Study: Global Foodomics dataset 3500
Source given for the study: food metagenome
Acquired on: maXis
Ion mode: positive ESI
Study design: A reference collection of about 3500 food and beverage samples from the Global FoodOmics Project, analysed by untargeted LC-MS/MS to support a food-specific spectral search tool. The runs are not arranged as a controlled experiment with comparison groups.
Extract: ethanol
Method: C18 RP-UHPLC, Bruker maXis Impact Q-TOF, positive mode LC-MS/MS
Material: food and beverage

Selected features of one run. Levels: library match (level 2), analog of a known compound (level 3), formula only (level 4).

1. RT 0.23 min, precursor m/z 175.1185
strong (>30%): 70.066 130.097 [C5H12N3O+]
medium (5-30%): 71.070 84.082 116.070 [C5H10NO2+ from *CCCC(N)C(=O)O] 175.118 [C6H15N4O2+ precursor]
weak (<5%): 60.058 71.051
Interpretation: [M+H]+, C6H14N4O2, N=C(N)NCCCC(N)C(=O)O, Arginine [level 2]. (Carboxylic acids and derivatives)

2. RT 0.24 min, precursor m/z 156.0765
strong (>30%): 110.071 [C5H8N3+ histidine immonium]
medium (5-30%): 82.054 83.061 [C4H7N2+ from *Cc1cnc[nH]1] 93.045 [C5H5N2+] 95.062
weak (<5%): 81.046 111.056 [C5H7N2O+]
Interpretation: [M+H]+ of histidine (C6H9N3O2); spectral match. NC(Cc1cnc[nH]1)C(=O)O. Belongs to Carboxylic acids and derivatives.

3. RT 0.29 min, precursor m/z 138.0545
strong (>30%): 94.065 [C6H8N+] 138.054 [C7H8NO2+ precursor]
medium (5-30%): 79.043 [C5H5N+•] 92.050 [C6H6N+] 93.057 [C6H7N+•] 95.068 96.045 [C5H6NO+] 110.060 [C6H8NO+]
weak (<5%): 78.035 136.036
Interpretation: The ion is C7H8NO2+. Likely class: Pyridines and derivatives.

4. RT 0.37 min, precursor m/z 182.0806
strong (>30%): 91.055 [C7H7+ benzyl/tropylium] 95.049 [C6H7O+ from *c1ccc(O)cc1] 119.049 [C8H7O+] 123.044 [C7H7O2+] 136.075 [C8H10NO+ tyrosine immonium]
medium (5-30%): 92.058 105.045 107.049 [C7H7O+ hydroxybenzyl] 118.065 [C8H8N+] 147.043 [C9H7O2+]
Interpretation: [M+H]+ of Tyrosine (C9H11NO3); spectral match. NC(Cc1ccc(O)cc1)C(=O)O. Belongs to Organic acids and derivatives / Carboxylic acids and derivatives.

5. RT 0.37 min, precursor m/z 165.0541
strong (>30%): 91.055 [C7H7+] 95.049 [C6H7O+] 105.045 119.049 [C8H7O+] 123.043 [C7H7O2+]
medium (5-30%): 77.040 [C6H5+] 96.053
weak (<5%): 94.041 106.047 120.055
Interpretation: The ion is C9H9O3+.

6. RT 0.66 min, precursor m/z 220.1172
strong (>30%): 90.056 [C3H8NO2+] 98.024 [C4H4NO2+] 124.076 [C7H10NO+] 142.086 [C7H12NO2+]
medium (5-30%): 70.031 85.066 [C5H9O+] 95.049 [C6H7O+] 113.060 [C6H9O2+] 184.095 [C9H14NO3+] 202.106 [C9H16NO4+]
Interpretation: Formula C9H17NO5, ion [M+H]+. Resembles pantothenic acid (C(=O)(NCCC(=O)O)C(O)C(C)(C)CO) but not peak for peak; possibly an isomer. (Organic oxygen compounds / Organooxygen compounds)

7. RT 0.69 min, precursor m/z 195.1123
strong (>30%): 108.068 [C6H8N2+•] 109.077 [C6H9N2+] 121.076 [C7H9N2+] 135.092 [C8H11N2+] 136.074 [C8H10NO+] 177.102 [C10H13N2O+] 195.112 [C10H15N2O2+ precursor]
medium (5-30%): 91.055 [C7H7+] 137.060 [C8H9O2+] 149.107 [C9H13N2+]
Interpretation: Likely formula C10H14N2O2 ([M+H]+, ion C10H15N2O2+). Likely class: Carboxylic acids and derivatives.

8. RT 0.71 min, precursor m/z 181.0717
strong (>30%): 138.065 [C6H8N3O+] 181.071 [C7H9N4O2+ precursor]
medium (5-30%): 108.055 [C5H6N3+] 110.071 [C5H8N3+] 113.034 [C4H5N2O2+] 122.059 [C5H6N4+•] 123.041 135.067 [C6H7N4+] 137.082 [C6H9N4+] 163.060 [C7H7N4O+]
Interpretation: [M+H]+ of Theobromine (C7H8N4O2); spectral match. Cn1cnc2c1c(=O)[nH]c(=O)n2C. Compound class: Imidazopyrimidines.

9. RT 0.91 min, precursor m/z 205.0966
strong (>30%): 118.065 [C8H8N+ from *c1c[nH]c2ccccc12] 132.080 [C9H10N+ from *Cc1c[nH]c2ccccc12] 143.072 [C10H9N+•] 144.080 [C10H10N+] 146.059 [C9H8NO+]
medium (5-30%): 115.054 [C9H7+] 130.065 [C9H8N+ indolylmethyl (quinolinium)] 142.065 [C10H8N+] 170.059 [C11H8NO+] 188.070 [C11H10NO2+]
Interpretation: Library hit: Tryptophan; C11H12N2O2; [M+H]+; NC(Cc1c[nH]c2ccccc12)C(=O)O. (Organoheterocyclic compounds > Indoles and derivatives)

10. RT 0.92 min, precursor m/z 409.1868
strong (>30%): 188.070 [C11H10NO2+]
medium (5-30%): 146.060 [C9H8NO+] 159.092 [C10H11N2+] 189.073 205.097 [C11H13N2O2+]
weak (<5%): 144.080 [C10H10N+]
Interpretation: The ion is C22H25N4O4+. Likely class: Indoles and derivatives.
Structure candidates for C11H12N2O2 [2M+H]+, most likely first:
Tryptophan, NC(Cc1c[nH]c2ccccc12)C(=O)O: 0.30
not listed: 0.70

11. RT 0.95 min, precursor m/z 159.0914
strong (>30%): 115.054 [C9H7+] 117.057 [C8H7N+•] 130.065 [C9H8N+] 132.080 [C9H10N+] 142.065 [C10H8N+]
medium (5-30%): 116.053 118.061 131.069 140.049 159.090 [C10H11N2+ precursor]
Interpretation: The ion is C10H11N2+. Likely class: Indoles and derivatives.

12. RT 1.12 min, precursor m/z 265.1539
strong (>30%): 145.028 [C9H5O2+] 177.054 [C10H9O3+ feruloyl acylium]
medium (5-30%): 117.033 [C8H5O+] 146.032 149.059 [C9H9O2+ from *C=Cc1ccc(O)c(OC)c1] 178.057
Interpretation: C14H20N2O3, seen as [M+H]+. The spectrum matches Feruloylputrescine, COc1cc(C=CC(=O)NCCCCN)ccc1O (MSI level 2). (Cinnamic acids and derivatives)

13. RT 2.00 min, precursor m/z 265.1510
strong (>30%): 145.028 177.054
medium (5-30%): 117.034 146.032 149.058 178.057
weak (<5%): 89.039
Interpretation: Not annotated.

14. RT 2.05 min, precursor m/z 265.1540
strong (>30%): 145.028 [C9H5O2+] 177.054 [C10H9O3+ feruloyl acylium]
medium (5-30%): 117.033 [C8H5O+] 146.031 149.060 [C9H9O2+ from *C=Cc1ccc(O)c(OC)c1] 178.057
Interpretation: [M+H]+, C14H20N2O3, COc1cc(C=CC(=O)NCCCCN)ccc1O, Feruloylputrescine [level 2]. (Phenylpropanoids and polyketides / Cinnamic acids and derivatives)

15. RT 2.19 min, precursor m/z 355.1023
strong (>30%): 163.038 [C9H7O3+]
medium (5-30%): 135.044 [C8H7O2+] 145.028 [C9H5O2+] 164.041
Interpretation: Neutral formula C16H18O9 ([M+H]+); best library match Chlorogenic Acid, SMILES O=C(C=Cc1ccc(O)c(O)c1)OC1CC(O)(C(=O)O)CC(O)C1O. The isomer Cryptochlorogenic acid (O=C(C=Cc1ccc(O)c(O)c1)OC1C(O)CC(O)(C(=O)O)CC1O) fits about as well. Belongs to Organic oxygen compounds > Organooxygen compounds.

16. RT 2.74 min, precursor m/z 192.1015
strong (>30%): 134.060 [C8H8NO+] 149.082 150.091 [C9H12NO+] 192.102 [C11H14NO2+ precursor]
medium (5-30%): 106.065 [C7H8N+] 107.074 108.081 [C7H10N+] 151.094 181.074
weak (<5%): 135.065
Interpretation: The ion is C11H14NO2+. Likely class: Pyridines and derivatives.

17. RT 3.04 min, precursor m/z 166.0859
strong (>30%): 103.055 [C8H7+] 120.081 [C8H10N+ phenylalanine immonium]
medium (5-30%): 91.055 [C7H7+ benzyl/tropylium] 93.070 [C7H9+ from *Cc1ccccc1] 95.050 [C6H7O+] 104.058 105.045 121.085
weak (<5%): 79.055 115.054
Interpretation: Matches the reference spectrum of Phenylalanine. Formula C9H11NO2, ion [M+H]+, structure c1ccccc1CC(N)C(=O)O. Belongs to Organic acids and derivatives > Carboxylic acids and derivatives.

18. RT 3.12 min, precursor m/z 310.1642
strong (>30%): 251.090 [C13H15O5+ from *CCOC(=O)C=Cc1cc(OC)c(O)c(OC)c1]
medium (5-30%): 119.049 [C8H7O+] 147.044 [C9H7O2+ coumaroyl acylium] 175.039 207.064 [C11H11O4+ from *C(=O)C=Cc1cc(OC)c(O)c(OC)c1] 252.094
weak (<5%): 236.067
Interpretation: Putatively Sinapine (C16H24NO5, [M]+): COc1cc(C=CC(=O)OCC[N+](C)(C)C)cc(OC)c1O. Class: Cinnamic acids and derivatives.

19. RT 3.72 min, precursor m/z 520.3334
strong (>30%): 89.060 [C4H9O2+ from *CCOCCO] 133.086 [C6H13O3+ from *CCOCCOCCO] 177.113 [C8H17O4+ from *CCOCCOCCOCCO]
medium (5-30%): 87.045 [C4H7O2+] 134.088 221.138 [C10H21O5+ from *CCOCCOCCOCCOCCO] 265.164 503.308 [C22H47O12+]
weak (<5%): 504.314 520.328 [C22H50NO12+ precursor]
Interpretation: [M+NH4]+ of undecaethylene glycol (C22H46O12); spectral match. C(CO)OCCOCCOCCOCCOCCOCCOCCOCCOCCOCCO. Compound class: Organic oxygen compounds > Organooxygen compounds.

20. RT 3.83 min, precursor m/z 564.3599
strong (>30%): 89.061 133.086 [C6H13O3+ from *CCOCCOCCO] 177.112 [C8H17O4+ from *CCOCCOCCOCCO]
medium (5-30%): 87.043 [C4H7O2+] 178.116 207.065 503.303 [C22H47O12+ from *OCCOCCOCCOCCOCCOCCOCCOCCOCCOCCOCCO] 547.332 [C24H51O13+] 548.334 564.359 [C24H54NO13+ precursor]
Interpretation: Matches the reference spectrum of dodecaethylene glycol. Formula C24H50O13, ion [M+NH4]+, structure OCCOCCOCCOCCOCCOCCOCCOCCOCCOCCOCCOCCO. Class: Organooxygen compounds.

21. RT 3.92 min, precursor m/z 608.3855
strong (>30%): 89.060 [C4H9O2+] 133.085 [C6H13O3+] 177.112 [C8H17O4+]
medium (5-30%): 131.070 134.090 221.139 [C10H21O5+] 321.130 591.360 592.357 605.218
Interpretation: C26H54O14, [M+NH4]+: HO-PEG13-OH or an isomer (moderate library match). OCCOCCOCCOCCOCCOCCOCCOCCOCCOCCOCCOCCOCCO

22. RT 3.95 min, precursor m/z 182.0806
strong (>30%): 140.070 [C7H10NO2+]
medium (5-30%): 105.044 122.059 [C7H8NO+] 141.074 168.066
weak (<5%): 94.067 95.050 [C6H7O+]
Interpretation: Likely formula C9H11NO3 ([M+H]+, ion C9H12NO3+). Likely class: Pyridines and derivatives.

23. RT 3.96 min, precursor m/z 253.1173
strong (>30%): 211.107 [C10H15N2O3+]
medium (5-30%): 147.091 [C9H11N2+] 148.099 165.101 [C9H13N2O+] 193.097 [C10H13N2O2+] 212.110 221.091 [C11H13N2O3+] 239.102 [C11H15N2O4+]
weak (<5%): 93.045 [C5H5N2+] 132.068
Interpretation: Likely formula C12H16N2O4 ([M+H]+, ion C12H17N2O4+).
Structure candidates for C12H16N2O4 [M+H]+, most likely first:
COC(=O)c1ccc(NC(C(=O)O)C(C)C)cn1 (in silico): 0.18
COC(=O)c1cc(NC(C(=O)O)C(C)C)ccn1: 0.04
not listed: 0.78

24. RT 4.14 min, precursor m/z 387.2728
strong (>30%): 205.130 [C10H18N2NaO+]
medium (5-30%): 178.120 [C9H17NNaO+] 206.134
Interpretation: The ion is C20H36N4NaO2+.

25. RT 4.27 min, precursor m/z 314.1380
strong (>30%): 121.065 [C8H9O+ from *CCc1ccc(O)cc1] 145.028 [C9H5O2+] 177.053 [C10H9O3+ feruloyl acylium]
medium (5-30%): 93.071 103.055 [C8H7+] 117.032 [C8H5O+] 122.068 146.031 149.058 178.056
Interpretation: [M+H]+, C18H19NO4, COc1cc(C=CC(=O)NCCc2ccc(O)cc2)ccc1O, feruloyltyramine [level 2]. Compound class: Phenols.

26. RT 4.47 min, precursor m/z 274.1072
strong (>30%): 232.097 [C13H14NO3+]
medium (5-30%): 107.050 126.053 173.059 [C11H9O2+] 182.095 [C13H12N+] 186.088 196.075 [C13H10NO+] 214.085 [C13H12NO2+] 233.099 260.090 [C14H14NO4+]
Interpretation: Ion formula probably C15H16NO4+.

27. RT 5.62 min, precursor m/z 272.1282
strong (>30%): 135.043 [C8H7O2+] 143.047 201.054 [C12H9O3+ from *C(=O)C=CC=Cc1ccc2c(c1)OCO2]
medium (5-30%): 115.055 [C9H7+] 116.057 159.042 171.044 [C11H7O2+] 173.059 [C11H9O2+ from *C=CC=Cc1ccc2c(c1)OCO2] 202.057 272.126 [C16H18NO3+ precursor]
Interpretation: [M+H]+, C16H17NO3, O=C(C=CC=Cc1ccc2c(c1)OCO2)N1CCCC1, Piperyline [level 2]. Class: Organoheterocyclic compounds > Benzodioxoles.

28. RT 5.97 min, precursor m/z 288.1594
strong (>30%): 135.044 [C8H7O2+ methylenedioxybenzyl or methoxybenzoyl] 138.091 [C8H12NO+ from *C=CC(=O)N1CCCCC1] 288.159 [C17H22NO3+ precursor]
medium (5-30%): 136.046
weak (<5%): 139.096 153.115
Interpretation: Putatively Piperanine (C17H21NO3, [M+H]+): O=C(C=CCCc1ccc2c(c1)OCO2)N1CCCCC1. (Organoheterocyclic compounds / Benzodioxoles)

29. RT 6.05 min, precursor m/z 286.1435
strong (>30%): 135.044 [C8H7O2+] 201.054 [C12H9O3+ from *C(=O)C=CC=Cc1ccc2c(c1)OCO2]
medium (5-30%): 115.054 [C9H7+] 143.049 [C10H7O+] 159.044 [C10H7O2+] 171.044 [C11H7O2+] 173.059 [C11H9O2+ from *C=CC=Cc1ccc2c(c1)OCO2] 202.058 286.143 [C17H20NO3+ precursor]
weak (<5%): 151.099
Interpretation: Level 2: Piperine | C17H19NO3 | [M+H]+ | O=C(C=CC=Cc1ccc2c(c1)OCO2)N1CCCCC1. Belongs to Alkaloids and derivatives.

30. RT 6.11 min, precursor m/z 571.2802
strong (>30%): 286.143 [C17H20NO3+]
medium (5-30%): 201.055 [C12H9O3+] 287.146
Interpretation: The ion is C34H39N2O6+. Likely class: Benzodioxoles.

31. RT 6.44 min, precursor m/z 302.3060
strong (>30%): 302.305 [C18H40NO2+ precursor]
medium (5-30%): 88.076 106.086 284.296 [C18H38NO+]
Interpretation: The ion is C18H40NO2+.

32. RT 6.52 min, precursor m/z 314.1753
strong (>30%): 131.049 [C9H7O+] 141.069 [C11H9+] 149.058 169.065 [C12H9O+] 227.069 [C14H11O3+]
medium (5-30%): 103.054 [C8H7+] 138.091 [C8H12NO+] 161.058 [C10H9O2+] 197.058 [C13H9O2+] 199.074 [C13H11O2+]
Interpretation: The ion is C19H24NO3+. Likely class: Benzodioxoles.

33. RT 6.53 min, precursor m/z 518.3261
strong (>30%): 184.073 [C5H15NO4P+]
medium (5-30%): 86.098 104.107 [C5H14NO+] 124.998 [C2H6O4P+] 185.077 515.262 516.268 518.324 [C26H49NO7P+ precursor]
Interpretation: Lipid: LPC 18:3 (C26H48NO7P, [M+H]+).

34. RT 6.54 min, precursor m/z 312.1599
strong (>30%): 141.069 [C11H9+] 169.065 [C12H9O+] 227.070 [C14H11O3+]
medium (5-30%): 103.055 [C8H7+] 131.049 [C9H7O+] 142.072 170.070 197.059 [C13H9O2+] 199.076 [C13H11O2+] 228.074
Interpretation: The ion is C19H22NO3+. Likely class: Benzodioxoles.

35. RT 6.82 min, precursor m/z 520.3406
strong (>30%): 184.073 [C5H15NO4P+]
medium (5-30%): 104.107 [C5H14NO+] 124.999 [C2H6O4P+] 185.077 520.341 [C26H51NO7P+ precursor]
weak (<5%): 337.273 [C21H37O3+] 502.332
Interpretation: Level 3: LPC 18:2 | C26H50NO7P | [M+H]+.

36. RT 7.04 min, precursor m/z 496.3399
strong (>30%): 184.073 [C5H15NO4P+]
medium (5-30%): 104.107 [C5H14NO+] 124.998 185.075 313.273 [C19H37O3+] 496.340 [C24H51NO7P+ precursor]
Interpretation: Level 3: LPC 16:0 | C24H50NO7P | [M+H]+. Branching and the place of the chain on the backbone are not determined.

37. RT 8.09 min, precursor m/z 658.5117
strong (>30%): 89.060 [C4H9O2+] 133.086 [C6H13O3+] 177.112 [C8H17O4+] 459.281 [C20H43O11+]
medium (5-30%): 134.089 221.139 [C10H21O5+] 265.167 415.255 [C18H39O10+] 460.282 658.511 [C33H72NO11+ precursor]
Interpretation: Likely formula C33H68O11 ([M+NH4]+, ion C33H72NO11+). Likely class: Organooxygen compounds.
Structure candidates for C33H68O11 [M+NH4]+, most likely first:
CCCCCCCCCCCC(C)OCCOCCOCCOCCOCCOCCOCCOCCOCCOCCO: 0.13
C13-Alcohol-10-ethoxylate, CCCCCCCCCCCCCOCCOCCOCCOCCOCCOCCOCCOCCOCCOCCO: 0.11
not listed: 0.76

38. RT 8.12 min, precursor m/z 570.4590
strong (>30%): 89.060 [C4H9O2+] 133.086 [C6H13O3+] 177.112 [C8H17O4+] 371.227 [C16H35O9+]
medium (5-30%): 134.089 221.137 [C10H21O5+] 283.176 [C12H27O7+] 327.202 [C14H31O8+] 372.231
weak (<5%): 570.460 [C29H64NO9+ precursor]
Interpretation: Likely formula C29H60O9 ([M+NH4]+, ion C29H64NO9+). Likely class: Organooxygen compounds.
Structure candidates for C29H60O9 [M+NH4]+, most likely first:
CCCCCCCCCCCC(C)OCCOCCOCCOCCOCCOCCOCCOCCO: 0.26
CCCCCCCCCCCCCOCCOCCOCCOCCOCCOCCOCCOCCO: 0.14
CCCCCCCCCCC(CC)OCCOCCOCCOCCOCCOCCOCCOCCO (in silico): 0.04
CCCCCCC(CCCCCC)OCCOCCOCCOCCOCCOCCOCCOCCO (in silico): 0.03
not listed: 0.53

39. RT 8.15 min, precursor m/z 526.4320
strong (>30%): 89.060 133.085 177.112 327.202 [C14H31O8+]
medium (5-30%): 134.089 239.149 [C10H23O6+] 283.176 328.204
weak (<5%): 221.136
Interpretation: Likely formula C27H56O8 ([M+NH4]+, ion C27H60NO8+). Likely class: Organooxygen compounds.
Structure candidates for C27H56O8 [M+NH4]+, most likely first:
CCCCCCCCCCCCCOCCOCCOCCOCCOCCOCCOCCO: 0.19
CCCCCCCCCCCC(C)OCCOCCOCCOCCOCCOCCOCCO (in silico): 0.10
not listed: 0.71

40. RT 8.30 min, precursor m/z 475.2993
strong (>30%): 251.047 307.110 [C16H20O4P+] 363.172 [C20H28O4P+]
medium (5-30%): 252.051 308.112 364.172 419.240
weak (<5%): 175.013
Interpretation: Likely formula C28H43O4P ([M+H]+, ion C28H44O4P+). Likely class: Organic phosphoric acids and derivatives.
Structure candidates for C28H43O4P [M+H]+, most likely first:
bis(2,4-ditert-butylphenyl) hydrogen phosphate, CC(C)(C)c1ccc(OP(=O)(O)Oc2ccc(C(C)(C)C)cc2C(C)(C)C)c(C(C)(C)C)c1: 0.30
bis(2,6-ditert-butylphenyl) hydrogen phosphate, CC(C)(C)c1cccc(C(C)(C)C)c1OP(=O)(O)Oc1c(C(C)(C)C)cccc1C(C)(C)C: 0.07
CC(C)(C)CC(C)(C)c1ccc(OP(=O)(O)Oc2ccc(C(C)(C)CC(C)(C)C)cc2)cc1: 0.04
bis(3,5-ditert-butylphenyl) hydrogen phosphate, CC(C)(C)c1cc(OP(=O)(O)Oc2cc(C(C)(C)C)cc(C(C)(C)C)c2)cc(C(C)(C)C)c1: 0.03
not listed: 0.56
